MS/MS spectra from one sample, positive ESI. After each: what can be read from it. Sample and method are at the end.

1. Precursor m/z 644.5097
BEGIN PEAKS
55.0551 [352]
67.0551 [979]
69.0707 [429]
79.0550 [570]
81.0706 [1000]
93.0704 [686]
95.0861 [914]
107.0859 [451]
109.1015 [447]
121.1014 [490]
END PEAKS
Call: Main product ions: 95.0861 C7H11+, 81.0706 C6H9+, 67.0551 C5H7+. C36H70NO8+; most likely C36H66O8 as [M+NH4]+. No structure assigned. Likely class: Fatty Acyls. Energy setting: 27.5.

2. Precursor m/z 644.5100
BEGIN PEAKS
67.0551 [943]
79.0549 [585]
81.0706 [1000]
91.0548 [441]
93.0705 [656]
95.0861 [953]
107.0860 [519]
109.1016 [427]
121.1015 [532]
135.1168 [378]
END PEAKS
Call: Fragment formulas: 121.1015 C9H13+, 95.0861 C7H11+, 93.0705 C7H9+, 81.0706 C6H9+, 79.0549 C6H7+, 67.0551 C5H7+. C36H70NO8+; most likely C36H66O8 as [M+NH4]+. No structure assigned. Likely class: Fatty Acyls. Energy setting: 27.5.

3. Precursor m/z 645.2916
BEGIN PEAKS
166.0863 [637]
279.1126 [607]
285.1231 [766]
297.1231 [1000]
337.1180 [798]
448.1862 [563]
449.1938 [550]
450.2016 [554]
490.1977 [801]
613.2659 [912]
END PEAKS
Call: Assigned ions: 613.2659 C34H37N4O7+, 490.1977 C27H28N3O6+, 337.1180 C19H17N2O4+, 297.1231 C17H17N2O3+. C35H41N4O8+; most likely C35H40N4O8 as [M+H]+. No structure assigned. Likely class: Tetrapyrroles and derivatives. Energy setting: 27.5.
Candidates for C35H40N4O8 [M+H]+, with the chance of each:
C=CC1=C(C)C(Cc2[nH]c(C3c4[nH]c(Cc5[nH]c(C=O)c(C)c5CCO)c(C)c4C(=O)C3C(=O)OC)c(CCC(=O)O)c2C)NC1=O (43%)
something else (57%)

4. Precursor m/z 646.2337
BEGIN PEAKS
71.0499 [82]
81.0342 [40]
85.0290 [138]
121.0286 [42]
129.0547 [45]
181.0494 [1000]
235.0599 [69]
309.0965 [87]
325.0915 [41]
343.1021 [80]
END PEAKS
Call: Peaks explained: 343.1021 C15H19O9+, 309.0965 C15H17O7+, 235.0599 C12H11O5+, 181.0494 C9H9O4+, 85.0290 C4H5O2+, 71.0499 C4H7O+. C28H40NO16+; most likely C28H36O16 as [M+NH4]+. No structure assigned. Likely class: Tannins. Energy setting: 27.5.

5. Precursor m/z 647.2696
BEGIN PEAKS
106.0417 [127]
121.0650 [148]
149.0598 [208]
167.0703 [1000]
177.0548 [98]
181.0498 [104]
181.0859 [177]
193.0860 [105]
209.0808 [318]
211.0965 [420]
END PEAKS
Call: Fragment formulas: 211.0965 C11H15O4+, 209.0808 C11H13O4+, 167.0703 C9H11O3+. Ion formula C33H43O13+; adduct and structure open. Energy setting: 27.5.

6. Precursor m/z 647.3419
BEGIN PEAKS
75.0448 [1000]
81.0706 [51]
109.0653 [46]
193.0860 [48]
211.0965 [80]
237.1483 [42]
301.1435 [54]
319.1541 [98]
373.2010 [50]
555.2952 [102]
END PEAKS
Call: Fragments: 555.2952 C32H43O8+, 75.0448 C3H7O2+. Ion formula C35H51O11+; adduct and structure open. Energy setting: 27.5.

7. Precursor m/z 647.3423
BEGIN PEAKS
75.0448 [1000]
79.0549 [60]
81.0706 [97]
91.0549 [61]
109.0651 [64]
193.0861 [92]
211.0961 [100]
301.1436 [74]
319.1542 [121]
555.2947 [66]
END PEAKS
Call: Peaks explained: 319.1542 C18H23O5+, 211.0961 C11H15O4+, 75.0448 C3H7O2+. Ion formula C35H51O11+; adduct and structure open. Energy setting: 27.5.

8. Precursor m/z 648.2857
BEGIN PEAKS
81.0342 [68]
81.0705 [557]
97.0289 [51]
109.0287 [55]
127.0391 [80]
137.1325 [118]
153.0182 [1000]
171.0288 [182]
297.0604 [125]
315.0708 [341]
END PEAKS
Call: Assigned ions: 315.0708 C13H15O9+, 297.0604 C13H13O8+, 171.0288 C7H7O5+, 153.0182 C7H5O4+, 137.1325 C10H17+, 81.0705 C6H9+. C29H46NO15+; most likely C29H42O15 as [M+NH4]+. No structure assigned. Energy setting: 27.5.

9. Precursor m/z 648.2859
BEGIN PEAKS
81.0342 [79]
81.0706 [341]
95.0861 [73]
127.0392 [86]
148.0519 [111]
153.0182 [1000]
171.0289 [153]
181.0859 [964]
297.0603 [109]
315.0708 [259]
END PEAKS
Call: Assigned ions: 315.0708 C13H15O9+, 297.0603 C13H13O8+, 181.0859 C10H13O3+, 171.0289 C7H7O5+, 153.0182 C7H5O4+, 81.0706 C6H9+. C29H46NO15+; most likely C29H42O15 as [M+NH4]+. No structure assigned. Energy setting: 27.5.

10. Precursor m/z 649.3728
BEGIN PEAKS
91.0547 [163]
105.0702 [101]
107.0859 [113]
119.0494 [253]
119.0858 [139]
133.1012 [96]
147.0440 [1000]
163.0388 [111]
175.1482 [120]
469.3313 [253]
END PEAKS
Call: Fragments: 469.3313 C30H45O4+, 175.1482 C13H19+, 147.0440 C9H7O2+, 119.0858 C9H11+, 119.0494 C8H7O+, 91.0547 C7H7+. C39H53O8+; most likely C39H52O8 as [M+H]+. No structure assigned. Energy setting: 27.5.

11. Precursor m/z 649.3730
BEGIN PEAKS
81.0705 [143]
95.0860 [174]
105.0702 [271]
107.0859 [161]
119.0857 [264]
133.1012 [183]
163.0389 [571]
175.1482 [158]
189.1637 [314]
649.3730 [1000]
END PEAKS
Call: Assigned ions: 189.1637 C14H21+, 163.0389 C9H7O3+. C39H53O8+; most likely C39H52O8 as [M+H]+. No structure assigned. Energy setting: 27.5.

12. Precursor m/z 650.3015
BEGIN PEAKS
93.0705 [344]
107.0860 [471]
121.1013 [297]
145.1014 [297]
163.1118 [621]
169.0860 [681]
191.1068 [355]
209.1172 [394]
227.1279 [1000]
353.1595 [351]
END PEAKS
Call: Assigned ions: 227.1279 C12H19O4+, 169.0860 C9H13O3+. C29H48NO15+; most likely C29H44O15 as [M+NH4]+. No structure assigned. Energy setting: 27.5.

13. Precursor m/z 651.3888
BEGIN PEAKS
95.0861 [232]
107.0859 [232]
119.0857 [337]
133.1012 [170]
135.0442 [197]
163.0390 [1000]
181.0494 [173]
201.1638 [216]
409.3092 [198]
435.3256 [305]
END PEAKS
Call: Peaks explained: 435.3256 C30H43O2+, 201.1638 C15H21+, 163.0390 C9H7O3+, 119.0857 C9H11+, 107.0859 C8H11+, 95.0861 C7H11+. C39H55O8+; most likely C39H54O8 as [M+H]+. No structure assigned. Energy setting: 27.5.

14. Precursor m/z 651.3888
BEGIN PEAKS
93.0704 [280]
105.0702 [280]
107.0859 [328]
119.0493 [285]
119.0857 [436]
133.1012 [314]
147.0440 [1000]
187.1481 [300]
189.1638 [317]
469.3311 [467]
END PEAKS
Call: Assigned ions: 469.3311 C30H45O4+, 147.0440 C9H7O2+, 119.0857 C9H11+. C39H55O8+; most likely C39H54O8 as [M+H]+. No structure assigned. Energy setting: 27.5.

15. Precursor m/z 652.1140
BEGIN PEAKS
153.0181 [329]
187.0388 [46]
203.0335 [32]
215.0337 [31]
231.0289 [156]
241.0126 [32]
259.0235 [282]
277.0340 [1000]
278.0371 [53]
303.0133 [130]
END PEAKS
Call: Fragment formulas: 277.0340 C13H9O7+, 259.0235 C13H7O6+, 153.0181 C7H5O4+. C27H26NO18+; most likely C27H22O18 as [M+NH4]+. No structure assigned. Likely class: Tannins. Energy setting: 27.5.

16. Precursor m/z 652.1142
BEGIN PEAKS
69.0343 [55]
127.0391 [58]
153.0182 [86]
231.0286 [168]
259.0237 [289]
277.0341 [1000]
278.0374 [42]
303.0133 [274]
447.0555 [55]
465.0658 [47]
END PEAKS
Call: Peaks explained: 277.0341 C13H9O7+, 259.0237 C13H7O6+, 231.0286 C12H7O5+, 153.0182 C7H5O4+, 127.0391 C6H7O3+, 69.0343 C4H5O+. C27H26NO18+; most likely C27H22O18 as [M+NH4]+. No structure assigned. Likely class: Tannins. Energy setting: 27.5.

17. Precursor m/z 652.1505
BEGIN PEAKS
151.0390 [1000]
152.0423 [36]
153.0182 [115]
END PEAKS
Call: Peaks explained: 153.0182 C7H5O4+, 151.0390 C8H7O3+. Formula only (level 4): ion C28H30NO17+; adduct uncertain. Energy setting: 27.5.

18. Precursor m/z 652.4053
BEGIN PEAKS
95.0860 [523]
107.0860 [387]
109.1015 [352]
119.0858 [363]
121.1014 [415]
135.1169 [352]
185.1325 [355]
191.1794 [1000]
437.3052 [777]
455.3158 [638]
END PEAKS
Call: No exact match. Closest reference: Pedunculoside, CC1CCC2(C(=O)OC3OC(CO)C(O)C(O)C3O)CCC3(C)C(=CCC4C5(C)CCC(O)C(C)(CO)C5CCC43C)C2C1(C)O ([M+NH4]+ 668.4368), shifted by -16.0313 (-CH4). Likely C35H54O10, observed as [M+NH4]+. The formula is firmer than the structure. Energy setting: 27.5.

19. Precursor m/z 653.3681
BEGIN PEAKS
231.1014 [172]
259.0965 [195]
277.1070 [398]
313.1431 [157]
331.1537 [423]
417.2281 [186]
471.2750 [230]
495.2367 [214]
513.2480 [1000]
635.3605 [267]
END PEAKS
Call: Peaks explained: 635.3605 C38H51O8+, 513.2480 C29H37O8+, 495.2367 C29H35O7+, 471.2750 C28H39O6+, 331.1537 C19H23O5+, 277.1070 C15H17O5+. C38H53O9+ fits the precursor and fragments; [M+H]+ of C38H52O9. Structure not assigned. Energy setting: 27.5.

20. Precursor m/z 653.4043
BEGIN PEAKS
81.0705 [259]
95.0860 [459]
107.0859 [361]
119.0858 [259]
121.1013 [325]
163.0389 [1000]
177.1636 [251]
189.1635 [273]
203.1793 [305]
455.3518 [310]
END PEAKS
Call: Fragment formulas: 163.0389 C9H7O3+, 107.0859 C8H11+, 95.0860 C7H11+. C39H57O8+; most likely C39H56O8 as [M+H]+. No structure assigned. Likely class: Prenol lipids. Energy setting: 27.5.

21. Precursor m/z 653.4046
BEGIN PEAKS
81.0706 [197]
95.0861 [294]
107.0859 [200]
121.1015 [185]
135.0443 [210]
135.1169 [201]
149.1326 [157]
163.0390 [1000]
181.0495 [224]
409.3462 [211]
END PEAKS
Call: Main product ions: 409.3462 C29H45O+, 181.0495 C9H9O4+, 163.0390 C9H7O3+, 135.1169 C10H15+, 135.0443 C8H7O2+, 95.0861 C7H11+. C39H57O8+; most likely C39H56O8 as [M+H]+. No structure assigned. Likely class: Prenol lipids. Energy setting: 27.5.

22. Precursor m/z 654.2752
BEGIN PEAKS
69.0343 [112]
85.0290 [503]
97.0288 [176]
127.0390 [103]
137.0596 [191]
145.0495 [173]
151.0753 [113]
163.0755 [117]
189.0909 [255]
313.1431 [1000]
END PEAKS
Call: Assigned ions: 313.1431 C19H21O4+, 85.0290 C4H5O2+. C31H44NO14+; most likely C31H40O14 as [M+NH4]+. No structure assigned. Energy setting: 27.5.

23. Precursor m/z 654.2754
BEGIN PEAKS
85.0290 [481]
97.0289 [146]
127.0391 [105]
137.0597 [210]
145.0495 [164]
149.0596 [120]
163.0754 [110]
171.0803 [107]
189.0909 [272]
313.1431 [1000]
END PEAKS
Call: Main product ions: 313.1431 C19H21O4+, 85.0290 C4H5O2+. C31H44NO14+; most likely C31H40O14 as [M+NH4]+. No structure assigned. Energy setting: 27.5.

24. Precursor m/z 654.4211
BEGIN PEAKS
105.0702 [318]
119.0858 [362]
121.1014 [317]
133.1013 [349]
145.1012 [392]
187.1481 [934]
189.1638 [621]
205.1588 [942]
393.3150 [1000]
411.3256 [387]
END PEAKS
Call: Peaks explained: 411.3256 C28H43O2+, 205.1588 C14H21O+, 189.1638 C14H21+, 187.1481 C14H19+, 145.1012 C11H13+, 119.0858 C9H11+. Level 3: related to the [M+NH4]+ ion of Rosamultin, CC1CCC2(C(=O)OC3OC(CO)C(O)C(O)C3O)CCC3(C)C(=CCC4C5(C)CC(O)C(O)C(C)(C)C5CCC43C)C2C1(C)O, with -CH2 (-14.0157 Da). Likely C35H56O10, observed as [M+NH4]+. Suggests one CH2 fewer (demethylated form or lower homolog). Treat the relationship as a lead only. Energy setting: 27.5.

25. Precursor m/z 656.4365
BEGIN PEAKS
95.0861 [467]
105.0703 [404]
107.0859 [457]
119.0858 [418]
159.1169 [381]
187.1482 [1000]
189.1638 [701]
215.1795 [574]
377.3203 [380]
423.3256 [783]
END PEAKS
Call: Fragments: 215.1795 C16H23+, 189.1638 C14H21+, 187.1482 C14H19+, 119.0858 C9H11+, 107.0859 C8H11+, 95.0861 C7H11+. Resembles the [M+NH4]+ spectrum of 3-(Hexopyranosyloxy)-2,6,23-trihydroxyolean-12-en-28-oic acid (CC1(C)CCC2(C(=O)O)CCC3(C)C(=CCC4C5(C)CC(O)C(OC6OC(CO)C(O)C(O)C6O)C(C)(CO)C5C(O)CC43C)C2C1, m/z 684.4317); the precursor differs by -CO. That gives C35H58O10 ([M+NH4]+). The link is tentative. Energy setting: 27.5.

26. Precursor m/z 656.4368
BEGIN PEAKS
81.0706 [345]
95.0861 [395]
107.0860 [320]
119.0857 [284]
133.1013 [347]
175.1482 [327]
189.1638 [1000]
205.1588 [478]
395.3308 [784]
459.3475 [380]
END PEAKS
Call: Peaks explained: 459.3475 C29H47O4+, 205.1588 C14H21O+, 189.1638 C14H21+, 133.1013 C10H13+, 95.0861 C7H11+, 81.0706 C6H9+. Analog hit: Pedunculoside | CC1CCC2(C(=O)OC3OC(CO)C(O)C(O)C3O)CCC3(C)C(=CCC4C5(C)CCC(O)C(C)(CO)C5CCC43C)C2C1(C)O | [M+NH4]+ | delta -12.0000 | -C. Formula C35H58O10, [M+NH4]+. Treat the relationship as a lead only. Energy setting: 27.5.

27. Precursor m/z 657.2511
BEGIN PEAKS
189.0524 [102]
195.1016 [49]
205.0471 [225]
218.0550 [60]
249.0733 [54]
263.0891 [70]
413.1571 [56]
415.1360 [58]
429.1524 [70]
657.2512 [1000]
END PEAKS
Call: Fragment formulas: 429.1524 C21H26NaO8+, 263.0891 C12H16NaO5+, 205.0471 C9H10NaO4+, 189.0524 C9H10NaO3+. C32H42NaO13+; most likely C32H42O13 as [M+Na]+. No structure assigned. Energy setting: 27.5.

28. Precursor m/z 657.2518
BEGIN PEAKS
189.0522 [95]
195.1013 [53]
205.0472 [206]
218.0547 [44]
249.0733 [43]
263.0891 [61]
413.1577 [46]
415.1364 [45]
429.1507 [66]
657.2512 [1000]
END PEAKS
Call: Fragment formulas: 415.1364 C20H24NaO8+, 413.1577 C21H26NaO7+, 263.0891 C12H16NaO5+, 205.0472 C9H10NaO4+, 195.1013 C11H15O3+, 189.0522 C9H10NaO3+. C32H42NaO13+; most likely C32H42O13 as [M+Na]+. No structure assigned. Energy setting: 27.5.

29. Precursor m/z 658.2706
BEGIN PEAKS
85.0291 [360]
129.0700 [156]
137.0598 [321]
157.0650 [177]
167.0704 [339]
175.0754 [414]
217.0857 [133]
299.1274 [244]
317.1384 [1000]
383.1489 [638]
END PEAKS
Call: Main product ions: 317.1384 C18H21O5+, 175.0754 C11H11O2+, 85.0291 C4H5O2+. C30H44NO15+; most likely C30H40O15 as [M+NH4]+. No structure assigned. Energy setting: 27.5.

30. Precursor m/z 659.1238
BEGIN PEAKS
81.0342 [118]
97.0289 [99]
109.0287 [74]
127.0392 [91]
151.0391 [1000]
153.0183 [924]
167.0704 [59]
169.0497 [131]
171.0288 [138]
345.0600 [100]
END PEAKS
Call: Peaks explained: 171.0288 C7H7O5+, 169.0497 C8H9O4+, 153.0183 C7H5O4+, 151.0391 C8H7O3+. Tentative composition C30H27O17+. Energy setting: 27.5.
Candidates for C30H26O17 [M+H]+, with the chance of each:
COc1cc2c(=O)oc3c(OC)c(OC4OC(CO)C(O)C(OC(=O)c5cc(O)c(O)c(O)c5)C4O)cc4c(=O)oc(c1OC)c2c34 (10%)
CC(=O)OCC1OC(Oc2cc3c(O)cc(=O)cc-3oc2-c2cc(O)c(O)c(O)c2)C(OC(=O)c2cc(O)c(O)c(O)c2)C(O)C1O (8%)
COc1cc2c(=O)oc3c(OC)c(OC4OC(CO)C(OC(=O)c5cc(O)c(O)c(O)c5)C(O)C4O)cc4c(=O)oc(c1OC)c2c34 (3%)
something else (79%)

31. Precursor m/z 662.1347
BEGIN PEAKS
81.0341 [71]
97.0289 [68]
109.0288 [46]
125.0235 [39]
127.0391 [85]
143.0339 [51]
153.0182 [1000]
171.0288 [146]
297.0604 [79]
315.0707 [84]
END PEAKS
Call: Peaks explained: 315.0707 C13H15O9+, 171.0288 C7H7O5+, 153.0182 C7H5O4+, 127.0391 C6H7O3+. C29H28NO17+; most likely C29H24O17 as [M+NH4]+. No structure assigned. Likely class: Tannins. Energy setting: 27.5.
Candidates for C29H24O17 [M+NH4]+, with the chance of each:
COc1c(O)cc2c(=O)oc3c(OC)c(OC4OC(COC(=O)c5cc(O)c(O)c(O)c5)C(O)C(O)C4O)cc4c(=O)oc1c2c34 (48%)
something else (52%)

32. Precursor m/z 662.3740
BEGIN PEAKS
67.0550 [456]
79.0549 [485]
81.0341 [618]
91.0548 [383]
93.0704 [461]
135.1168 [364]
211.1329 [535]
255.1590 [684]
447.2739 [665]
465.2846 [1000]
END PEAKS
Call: Fragments: 465.2846 C26H41O7+, 255.1590 C14H23O4+. C32H56NO13+; most likely C32H52O13 as [M+NH4]+. No structure assigned. Energy setting: 27.5.

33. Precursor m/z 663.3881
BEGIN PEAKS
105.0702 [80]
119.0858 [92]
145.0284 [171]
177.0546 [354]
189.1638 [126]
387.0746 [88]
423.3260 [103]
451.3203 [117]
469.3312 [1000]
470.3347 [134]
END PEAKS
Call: C40H55O8+; most likely C40H54O8 as [M+H]+. No structure assigned. Likely class: Prenol lipids. Energy setting: 27.5.

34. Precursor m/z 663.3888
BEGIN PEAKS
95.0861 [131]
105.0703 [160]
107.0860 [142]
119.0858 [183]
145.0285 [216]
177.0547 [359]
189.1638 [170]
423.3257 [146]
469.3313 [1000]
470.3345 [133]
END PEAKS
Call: Main product ions: 469.3313 C30H45O4+, 189.1638 C14H21+, 177.0547 C10H9O3+, 145.0285 C9H5O2+, 119.0858 C9H11+, 105.0703 C8H9+. C40H55O8+; most likely C40H54O8 as [M+H]+. No structure assigned. Likely class: Prenol lipids. Energy setting: 27.5.

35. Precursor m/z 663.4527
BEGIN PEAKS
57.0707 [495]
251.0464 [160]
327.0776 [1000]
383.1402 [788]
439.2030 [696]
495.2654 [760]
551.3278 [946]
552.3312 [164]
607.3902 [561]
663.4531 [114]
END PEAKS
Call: Assigned ions: 551.3278 C34H48O4P+, 383.1402 C22H24O4P+, 327.0776 C18H16O4P+. [M+H]+ of C42H63O4P. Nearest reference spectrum Tris(2,4-di-tert-butylphenyl)phosphate, CC(C)(C)c1ccc(OP(=O)(Oc2ccc(C(C)(C)C)cc2C(C)(C)C)Oc2ccc(C(C)(C)C)cc2C(C)(C)C)c(C(C)(C)C)c1; the fit is partial, so an isomer is as likely. Compound class: Organic acids and derivatives / Organic phosphoric acids and derivatives. Energy setting: 27.5.

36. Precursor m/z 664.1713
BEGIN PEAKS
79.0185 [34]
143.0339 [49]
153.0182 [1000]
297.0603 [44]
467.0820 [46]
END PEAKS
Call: Fragment formulas: 467.0820 C20H19O13+, 297.0603 C13H13O8+, 153.0182 C7H5O4+, 143.0339 C6H7O4+. C26H34NO19+; most likely C26H30O19 as [M+NH4]+. No structure assigned. Energy setting: 27.5.
Candidates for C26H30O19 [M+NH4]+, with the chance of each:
O=C(OCC1OC(OC2(CO)OC(COC(=O)c3cc(O)c(O)c(O)c3)C(O)C2O)C(O)C(O)C1O)c1cc(O)c(O)c(O)c1 (21%)
something else (79%)

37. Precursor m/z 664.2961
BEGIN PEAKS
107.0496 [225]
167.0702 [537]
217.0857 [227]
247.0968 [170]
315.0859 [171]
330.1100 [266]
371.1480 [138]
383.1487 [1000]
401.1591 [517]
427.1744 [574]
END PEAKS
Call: Fragments: 427.1744 C24H27O7+, 401.1591 C22H25O7+, 383.1487 C22H23O6+, 167.0702 C9H11O3+. C33H46NO13+; most likely C33H42O13 as [M+NH4]+. No structure assigned. Energy setting: 27.5.

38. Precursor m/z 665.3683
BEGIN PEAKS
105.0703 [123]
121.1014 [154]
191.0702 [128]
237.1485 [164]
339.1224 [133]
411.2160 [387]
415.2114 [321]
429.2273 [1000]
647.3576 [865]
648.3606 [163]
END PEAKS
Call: Fragment formulas: 647.3576 C39H51O8+, 429.2273 C25H33O6+, 415.2114 C24H31O6+, 411.2160 C25H31O5+, 237.1485 C14H21O3+, 121.1014 C9H13+. Tentative composition C39H53O9+. Energy setting: 27.5.

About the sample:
Source given for the study: Callistemon rigidus
Instrument: Q Exactive
Title: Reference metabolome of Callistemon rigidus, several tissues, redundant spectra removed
